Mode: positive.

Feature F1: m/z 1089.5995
1. 70.0655:91 C4H8N+
2. 72.0811:31 C4H10N+
3. 155.0819:28 C7H11N2O2+
4. 173.1287:45 C8H17N2O2+
5. 201.1236:65 C9H17N2O3+
6. 217.1338:29 C13H17N2O+
7. 229.1550:100 C11H21N2O3+
8. 286.1764:24 C13H24N3O4+
9. 300.1920:22 C14H26N3O4+
10. 383.2297:36
Interpretation: Ion formula C55H81N10O13+; adduct and structure open. RT = 7.3 min

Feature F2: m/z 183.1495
1. 57.0704:10 C4H9+
2. 72.0811:100 C4H10N+
3. 100.0758:11 C5H10NO+ loss of C5H9N
4. 156.1385:10 C9H18NO+ loss of HCN
Interpretation: Ion formula C10H19N2O+; adduct and structure open. RT = 7.4 min

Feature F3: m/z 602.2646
1. 70.0655:100 C4H8N+
2. 116.0707:26 C5H10NO2+
3. 120.0808:4
4. 167.0818:8 C8H11N2O2+
5. 217.1339:56 C13H17N2O+
6. 245.1288:18 C14H17N2O2+
7. 340.1329:11 C15H22N3O4S+
8. 360.1921:6
Interpretation: C29H40N5O7S+; most likely C29H39N5O7S as [M+H]+. No structure assigned. RT = 7.4 min.
Structure candidates for C29H39N5O7S [M+H]+, most likely first: CSCCC(NC(=O)C1CCC(=O)N1)C(=O)N1CCCC1C(=O)NC(Cc1ccccc1)C(=O)N1CCCC1C(=O)O (in silico) 0.21 | something else 0.79

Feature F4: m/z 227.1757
1. 86.0966:100 C5H12N+
2. 114.0915:13 C6H12NO+
3. 125.0234:3
4. 154.1592:16 C10H20N+ loss of C2H3NO2
5. 163.0184:6
6. 163.1122:3
7. 182.1542:38 C11H20NO+ loss of CH3NO
8. 199.1806:14 C11H23N2O+ loss of CO
9. 209.1175:26
10. 227.1757:75 precursor
Interpretation: Ion formula C12H23N2O2+; adduct and structure open. RT = 7.4 min

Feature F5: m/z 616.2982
1. 70.0655:88 C4H8N+
2. 120.0809:38 C8H10N+
3. 183.1494:4
4. 229.1550:100 C11H21N2O3+
5. 376.2250:3
Interpretation: C30H42N5O9+; most likely C30H41N5O9 as [M+H]+. No structure assigned. RT = 7.5 min.
Structure candidates for C30H41N5O9 [M+H]+, most likely first: CCC(C)C(NC(=O)C1CCCN1C(=O)C(Cc1ccccc1)NC(=O)C(CCC(=O)O)NC(=O)C1CCC(=O)N1)C(=O)O (in silico) 0.12 | CC(C)CC(NC(=O)C1CCCN1C(=O)C(Cc1ccccc1)NC(=O)C(CCC(=O)O)NC(=O)C1CCC(=O)N1)C(=O)O (in silico) 0.09 | something else 0.79

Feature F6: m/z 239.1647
1. 69.0702:48 C5H9+
2. 85.0286:94 C4H5O2+
3. 93.0700:29 C7H9+
4. 113.0234:100 C5H5O3+
5. 119.0857:35 C9H11+
6. 133.1015:22 C10H13+
7. 161.1326:57 C12H17+ loss of C2H6O3
8. 175.1480:21 C13H19+ loss of CH2O2 + H2O
9. 221.1541:23 C14H21O2+ loss of H2O
10. 239.1645:42 precursor
Interpretation: Ion formula C14H23O3+; adduct and structure open. RT = 7.5 min

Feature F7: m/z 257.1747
1. 69.0703:83 C5H9+
2. 85.0286:62 C4H5O2+
3. 93.0700:45 C7H9+
4. 113.0235:85 C5H5O3+
5. 119.0857:50 C9H11+
6. 135.1169:94 C10H15+
7. 153.1277:73 C10H17O+
8. 161.1327:88 C12H17+ loss of C2H8O4
9. 221.1538:43 C14H21O2+ loss of 2 H2O
10. 239.1644:100 C14H23O3+ loss of H2O
Interpretation: C14H25O4+; most likely C14H24O4 as [M+H]+. No structure assigned. RT = 7.5 min

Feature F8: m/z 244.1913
1. 81.0701:36 C6H9+
2. 95.0856:31 C7H11+
3. 99.0442:34 C5H7O2+
4. 121.1013:33 C9H13+
5. 135.1169:24 C10H15+
6. 163.1484:29 C12H19+ loss of CH7NO3
7. 181.1588:33 C12H21O+ loss of CH5NO2
8. 191.1431:26 C13H19O+ loss of 2 H2O + NH3
9. 209.1538:100 C13H21O2+ loss of H2O + NH3
10. 226.1804:57 C13H24NO2+ loss of H2O
Interpretation: Ion formula C13H26NO3+; adduct and structure open. RT = 7.6 min

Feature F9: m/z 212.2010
1. 69.0703:71 C5H9+
2. 81.0702:31 C6H9+
3. 83.0857:53 C6H11+
4. 95.0857:47 C7H11+
5. 97.1013:76 C7H13+
6. 121.1012:41
7. 135.1168:30 C10H15+ loss of C3H11NO
8. 177.1640:84 C13H21+ loss of H2O + NH3
9. 195.1748:40 C13H23O+ loss of NH3
10. 212.2010:100 precursor
Interpretation: Ion formula C13H26NO+; adduct and structure open. RT = 7.6 min

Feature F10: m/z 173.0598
1. 90.9477:2
2. 115.0544:54 C9H7+ loss of C2H2O2
3. 117.0700:4 C9H9+ loss of C2O2
4. 143.0493:56 C10H7O+ loss of CH2O
5. 149.9608:2
6. 161.0600:8
7. 173.0599:100 precursor
Interpretation: Ion formula C11H9O2+; adduct and structure open. RT = 7.6 min

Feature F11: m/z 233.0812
1. 129.0700:10 C10H9+
2. 135.0442:31 C8H7O2+ loss of C5H6O2
3. 143.0493:10 C10H7O+ loss of C3H6O3
4. 145.0650:8 C10H9O+ loss of C3H4O3
5. 157.0650:19 C11H9O+ loss of C2H4O3
6. 173.0600:100 C11H9O2+ loss of C2H4O2
7. 185.0599:41 C12H9O2+ loss of CH4O2
8. 187.0755:16 C12H11O2+ loss of CH2O2
9. 188.1436:13
10. 215.0704:15 C13H11O3+ loss of H2O
Interpretation: Ion formula C13H13O4+; adduct and structure open. RT = 7.6 min

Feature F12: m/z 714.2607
1. 85.0286:41 C4H5O2+
2. 97.0285:12 C5H5O2+
3. 127.0391:14 C6H7O3+
4. 135.0441:100 C8H7O2+
5. 145.0497:15 C6H9O4+
6. 173.0599:30 C11H9O2+
7. 185.0599:9 C12H9O2+
8. 203.0704:30 C12H11O3+
9. 215.0705:16 C13H11O3+
10. 233.0812:34 C13H13O4+
Interpretation: C32H44NO17+; most likely C32H40O17 as [M+NH4]+. No structure assigned. RT = 7.6 min.
Structure candidates for C32H40O17 [M+NH4]+, most likely first: Sesamolinol 4'-O-b-glucosyl (1->6)-O-b-glucoside, COc1cc(OC2OCC3C(c4ccc5c(c4)OCO5)OCC23)ccc1OC1OC(COC2OC(CO)C(O)C(O)C2O)C(O)C(O)C1O 0.18 | something else 0.82

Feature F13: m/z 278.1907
1. 84.0809:8 C5H10N+
2. 91.0543:30 C7H7+ benzyl/tropylium
3. 105.0700:25 C8H9+
4. 117.0699:23 C9H9+
5. 155.0856:7 C12H11+
6. 191.0856:12 C15H11+ loss of C5H13N
7. 205.1013:5 C16H13+ (*C=C1c2ccccc2CCc2ccccc21)
8. 218.1092:6 C17H14+•
9. 233.1327:36 C18H17+ loss of C2H7N
10. 278.1906:100 precursor
Interpretation: C20H23N, seen as [M+H]+. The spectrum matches Amitriptyline, CN(C)CCC=C1c2ccccc2CCc2ccccc21 (MSI level 2). RT = 7.6 min

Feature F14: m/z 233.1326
1. 57.0340:12
2. 91.0543:35 C7H7+
3. 105.0700:18 C8H9+
4. 117.0700:13 C9H9+
5. 173.0599:21
6. 185.0600:9
7. 191.0856:10 C15H11+ loss of C3H6
8. 205.1014:9 C16H13+ loss of C2H4
9. 218.1093:11 C17H14+•
10. 233.1327:100 precursor
Interpretation: Ion formula C18H17+; adduct and structure open. RT = 7.7 min

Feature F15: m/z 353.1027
1. 135.0442:13 C8H7O2+
2. 137.0235:27
3. 151.0392:57 C8H7O3+
4. 185.0599:100 C12H9O2+
5. 186.0676:13
6. 187.0757:10 C12H11O2+
7. 277.0861:13 C18H13O3+ loss of C2H4O3
8. 293.0810:18 C18H13O4+ loss of C2H4O2
9. 305.0813:23 C19H13O4+ loss of CH4O2
10. 335.0919:22 C20H15O5+ loss of H2O
Interpretation: Level 3: related to the [M+H-H2O]+ ion of Sesamin, c1cc2c(cc1C1OCC3C(c4ccc5c(c4)OCO5)OCC13)OCO2, with +O (+15.9949 Da). That gives C20H17O6+. Treat the relationship as a lead only. RT = 7.7 min

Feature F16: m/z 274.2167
1. 105.0700:37 C8H9+
2. 119.0857:40 C9H11+
3. 131.0857:40 C10H11+
4. 133.1012:31 C10H13+
5. 145.1013:61 C11H13+
6. 159.1170:61 C12H15+
7. 173.1326:60 C13H17+
8. 239.1797:46 C18H23+ loss of H2O + NH3
9. 257.1902:98 C18H25O+ loss of NH3
10. 274.2169:100 precursor
Interpretation: Ion formula C18H28NO+; adduct and structure open. RT = 7.8 min

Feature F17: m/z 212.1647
1. 67.0546:62 C5H7+
2. 81.0701:100 C6H9+
3. 93.0700:76 C7H9+
4. 95.0856:28 C7H11+
5. 107.0856:39 C8H11+
6. 133.1012:31 C10H13+ loss of C2H9NO2
7. 135.1169:41 C10H15+ loss of C2H7NO2
8. 149.1326:97 C11H17+ loss of CH5NO2
9. 159.1170:55 C12H15+ loss of 2 H2O + NH3
10. 195.1381:40 C12H19O2+ loss of NH3
Interpretation: Ion formula C12H22NO2+; adduct and structure open. RT = 7.8 min

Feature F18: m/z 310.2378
1. 81.0701:56 C6H9+
2. 83.0858:60 C6H11+
3. 95.0856:38 C7H11+
4. 107.0856:38 C8H11+
5. 119.0856:47 C9H11+
6. 133.1013:51 C10H13+
7. 145.1013:42 C11H13+
8. 147.1168:40 C11H15+
9. 159.1171:43 C12H15+
10. 275.2009:100 C18H27O2+ loss of H2O + NH3
Interpretation: Ion formula C18H32NO3+; adduct and structure open. RT = 7.8 min

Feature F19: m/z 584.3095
1. 70.0655:76 C4H8N+
2. 72.0812:4
3. 86.0967:36 C5H12N+
4. 116.0712:3
5. 120.0811:5 C8H10N+
6. 183.1485:4 C10H19N2O+
7. 229.1550:100 C11H21N2O3+
8. 269.1748:6 C15H25O4+
9. 351.2514:3
Interpretation: C30H42N5O7+; most likely C30H41N5O7 as [M+H]+. No structure assigned. RT = 7.8 min.
Structure candidates for C30H41N5O7 [M+H]+, most likely first: CCC(C)C(NC(=O)C1CCCN1C(=O)C(Cc1ccccc1)NC(=O)C1CCCN1C(=O)C1CCC(=O)N1)C(=O)O (in silico) 0.11 | CC(C)CC(NC(=O)C1CCCN1C(=O)C(Cc1ccccc1)NC(=O)C1CCCN1C(=O)C1CCC(=O)N1)C(=O)O (in silico) 0.03 | something else 0.86

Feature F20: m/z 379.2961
1. 67.0546:12 C5H7+
2. 72.0812:53 C4H10N+
3. 81.0700:14 C6H9+
4. 147.0804:11 C10H11O+
5. 175.0760:10 C11H11O2+
6. 245.1900:13 C17H25O+
7. 273.1862:10
8. 344.2588:41 C22H34NO2+ loss of H2O + NH3
9. 361.2854:100 C22H37N2O2+ loss of H2O
10. 379.2965:35 precursor
Interpretation: C22H39N2O3+; most likely C22H38N2O3 as [M+H]+. No structure assigned. RT = 8.1 min

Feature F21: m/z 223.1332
1. 55.0548:34 C4H7+
2. 83.0856:15 C6H11+
3. 107.0855:15 C8H11+
4. 119.0854:12 C9H11+
5. 125.0235:34 C6H5O3+ loss of C7H14
6. 141.0546:30 C7H9O3+ loss of C6H10
7. 145.1014:12 C11H13+ loss of C2H6O3
8. 153.0548:39 C8H9O3+ loss of C5H10
9. 177.1271:12 C12H17O+ loss of CH2O2
10. 223.1331:100 precursor
Interpretation: Ion formula C13H19O3+; adduct and structure open. RT = 8.1 min

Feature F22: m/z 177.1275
1. 67.0547:9 C5H7+
2. 79.0545:10 C6H7+ loss of C6H10O
3. 81.0701:16 C6H9+ loss of C6H8O
4. 93.0700:29 C7H9+ loss of C5H8O
5. 117.0700:10 C9H9+ loss of C3H8O
6. 131.0857:11 C10H11+ loss of C2H6O
7. 133.1013:18 C10H13+ loss of C2H4O
8. 149.1326:18 C11H17+ loss of CO
9. 159.1170:35 C12H15+ loss of H2O
10. 177.1276:100 precursor
Interpretation: Ion formula C12H17O+; adduct and structure open. RT = 8.1 min

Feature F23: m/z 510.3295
1. 67.0547:16 C5H7+
2. 81.0701:30 C6H9+
3. 93.0700:19 C7H9+
4. 133.1013:18 C10H13+
5. 149.1328:38 C11H17+
6. 177.1278:17 C12H17O+
7. 195.1382:100 C12H19O2+
8. 213.1487:50 C12H21O3+
9. 277.2167:56 C18H29O2+
10. 295.2277:37
Interpretation: C24H48NO10+; most likely C24H44O10 as [M+NH4]+. No structure assigned. RT = 8.1 min

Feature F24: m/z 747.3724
1. 70.0655:100 C4H8N+
2. 86.0966:28 C5H12N+
3. 116.0707:12 C5H10NO2+
4. 136.0758:8 C8H10NO+
5. 233.1288:82 C13H17N2O2+
6. 261.1238:26 C14H17N2O3+
7. 279.1346:3
8. 376.1870:10 C19H26N3O5+
Interpretation: Ion formula C39H51N6O9+; adduct and structure open. Likely class: Polypeptides. RT = 8.1 min

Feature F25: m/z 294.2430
1. 71.0859:73 C5H11+
2. 81.0701:43 C6H9+
3. 85.1014:69 C6H13+
4. 99.0805:51 C6H11O+
5. 113.0962:57 C7H13O+
6. 147.1169:44 C11H15+
7. 161.1327:42 C12H17+
8. 165.1276:54 C11H17O+
9. 259.2060:46 C18H27O+ loss of H2O + NH3
10. 277.2166:100 C18H29O2+ loss of NH3
Interpretation: Ion formula probably C18H32NO2+. RT = 8.1 min

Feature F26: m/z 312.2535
1. 81.0701:78 C6H9+
2. 85.1013:97 C6H13+
3. 113.0961:88 C7H13O+
4. 147.1169:66 C11H15+
5. 149.1327:72 C11H17+
6. 165.1275:96 C11H17O+
7. 182.1541:70 C11H20NO+
8. 195.1381:55 C12H19O2+
9. 212.1647:59 C12H22NO2+
10. 277.2165:100 C18H29O2+ loss of H2O + NH3
Interpretation: Ion formula C18H34NO3+; adduct and structure open. RT = 8.1 min

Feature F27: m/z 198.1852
1. 55.0548:39 C4H7+
2. 69.0703:39 C5H9+
3. 81.0702:38 C6H9+
4. 83.0858:91 C6H11+
5. 97.1013:58 C7H13+
6. 100.0758:29 C5H10NO+ loss of C7H14
7. 107.0856:36 C8H11+ loss of C4H13NO
8. 163.1483:100 C12H19+ loss of H2O + NH3
9. 181.1589:50 C12H21O+ loss of NH3
10. 198.1854:80 precursor
Interpretation: Ion formula C12H24NO+; adduct and structure open. RT = 8.2 min

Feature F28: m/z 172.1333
1. 67.0546:48 C5H7+
2. 71.0495:3
3. 81.0701:4 C6H9+ loss of C3H9NO2
4. 83.0857:5 C6H11+ loss of C3H7NO2
5. 95.0856:7 C7H11+ loss of C2H7NO2
6. 109.1013:100 C8H13+ loss of CH5NO2
7. 111.0805:4
8. 119.0856:9 C9H11+ loss of 2 H2O + NH3
9. 137.0962:7 C9H13O+ loss of H2O + NH3
10. 155.1068:22 C9H15O2+ loss of NH3
Interpretation: Ion formula C9H18NO2+; adduct and structure open. RT = 8.2 min

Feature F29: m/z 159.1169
1. 67.0546:2 C5H7+ loss of C7H8
2. 79.0546:3 C6H7+ loss of C6H8
3. 81.0701:3 C6H9+ loss of C6H6
4. 91.0543:6 C7H7+ loss of C5H8
5. 93.0701:2 C7H9+ loss of C5H6
6. 105.0700:6 C8H9+ loss of C4H6
7. 117.0700:27 C9H9+ loss of C3H6
8. 117.9596:5
9. 131.0857:31 C10H11+ loss of C2H4
10. 159.1171:100 precursor
Interpretation: Ion formula C12H15+; adduct and structure open. RT = 8.2 min

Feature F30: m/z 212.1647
1. 67.0546:65 C5H7+
2. 81.0701:100 C6H9+
3. 93.0700:76 C7H9+
4. 95.0856:27 C7H11+
5. 107.0856:37 C8H11+
6. 133.1013:32 C10H13+ loss of C2H9NO2
7. 135.1169:40 C10H15+ loss of C2H7NO2
8. 149.1327:99 C11H17+ loss of CH5NO2
9. 159.1170:52 C12H15+ loss of 2 H2O + NH3
10. 195.1381:41 C12H19O2+ loss of NH3
Interpretation: Ion formula C12H22NO2+; adduct and structure open. RT = 8.2 min

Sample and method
Source given for the study: 818|Bacteroides thetaiotaomicron
Instrument: Q Exactive
Medium: PSB
Treatment: Buns extract
Time: 72 h
Method: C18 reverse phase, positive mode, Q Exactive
Extract: C18 SPE, methanol-water (1:1)
Study: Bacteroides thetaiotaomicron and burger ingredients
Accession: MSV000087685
